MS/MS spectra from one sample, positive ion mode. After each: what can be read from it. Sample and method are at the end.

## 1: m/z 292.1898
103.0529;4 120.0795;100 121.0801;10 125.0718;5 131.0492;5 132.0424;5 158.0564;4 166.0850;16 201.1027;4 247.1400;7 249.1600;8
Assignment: Ion C17H26NO3+, likely [M+H]+ of C17H25NO3; structure open. Elutes at 509 s.
Peak assignments: 103.0529 C8H7+ | 120.0795 C8H10N+ | 131.0492 C9H7O+ | 166.0850 C9H12NO2+
Structure candidates for C17H25NO3 [M+H]+, most likely first: 0.10 Phe-C8:0, CCCCCCCC(=O)NC(Cc1ccccc1)C(=O)O | 0.90 none of these

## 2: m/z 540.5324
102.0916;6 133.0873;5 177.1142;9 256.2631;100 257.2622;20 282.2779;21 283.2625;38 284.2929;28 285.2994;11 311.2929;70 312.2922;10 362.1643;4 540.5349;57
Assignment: Ion formula C34H70NO3+; adduct and structure open. Elutes at 592 s.
Peak assignments: 102.0916 C5H12NO+ | 256.2631 C16H34NO+ | 282.2779 C18H36NO+ | 283.2625 C18H35O2+ | 284.2929 C18H38NO+ | 311.2929 C20H39O2+ | 540.5349 precursor

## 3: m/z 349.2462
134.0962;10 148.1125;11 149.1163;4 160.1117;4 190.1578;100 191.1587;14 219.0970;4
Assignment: Ion C20H33N2O3+, likely [M+H]+ of C20H32N2O3; structure open. Elutes at 493 s.
Peak assignments: 134.0962 C9H12N+ | 148.1125 C10H14N+ | 160.1117 C11H14N+ | 190.1578 C13H20N+

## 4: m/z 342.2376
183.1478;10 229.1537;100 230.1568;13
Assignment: [M+H]+ of C17H31N3O4: diprotin A, CCC(C)C(N)C(=O)N1CCCC1C(=O)NC(C(=O)O)C(C)CC, or an isomer much like it. Elutes at 258 s.
Peak assignments: 183.1478 C10H19N2O+ | 229.1537 C11H21N2O3+
Structure candidates for C17H31N3O4 [M+H]+, most likely first: 0.40 diprotin A, CCC(C)C(N)C(=O)N1CCCC1C(=O)NC(C(=O)O)C(C)CC | 0.06 Ile-Pro-Leu, CCC(C)C(N)C(=O)N1CCCC1C(=O)NC(CC(C)C)C(=O)O | 0.05 Leu-Pro-Ile, CCC(C)C(NC(=O)C1CCCN1C(=O)C(N)CC(C)C)C(=O)O | 0.49 none of these

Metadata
Acquired on: maXis
Preparation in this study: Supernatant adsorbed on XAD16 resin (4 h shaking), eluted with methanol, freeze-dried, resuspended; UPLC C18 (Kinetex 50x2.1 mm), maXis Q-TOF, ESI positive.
Study design: Cutibacterium acnes and Staphylococcus aureus were grown alone and together in BHI liquid medium under anaerobic conditions for 3-5 days. Culture supernatants were extracted with XAD16 resin to compare the metabolites of monocultures and cocultures. Medium blanks, solvent blanks and a standard mix were also run.
Sample metadata: run type: medium control; method: C18 reversed phase, ESI positive, maXis Q-TOF; medium: BHI liquid medium
Dataset: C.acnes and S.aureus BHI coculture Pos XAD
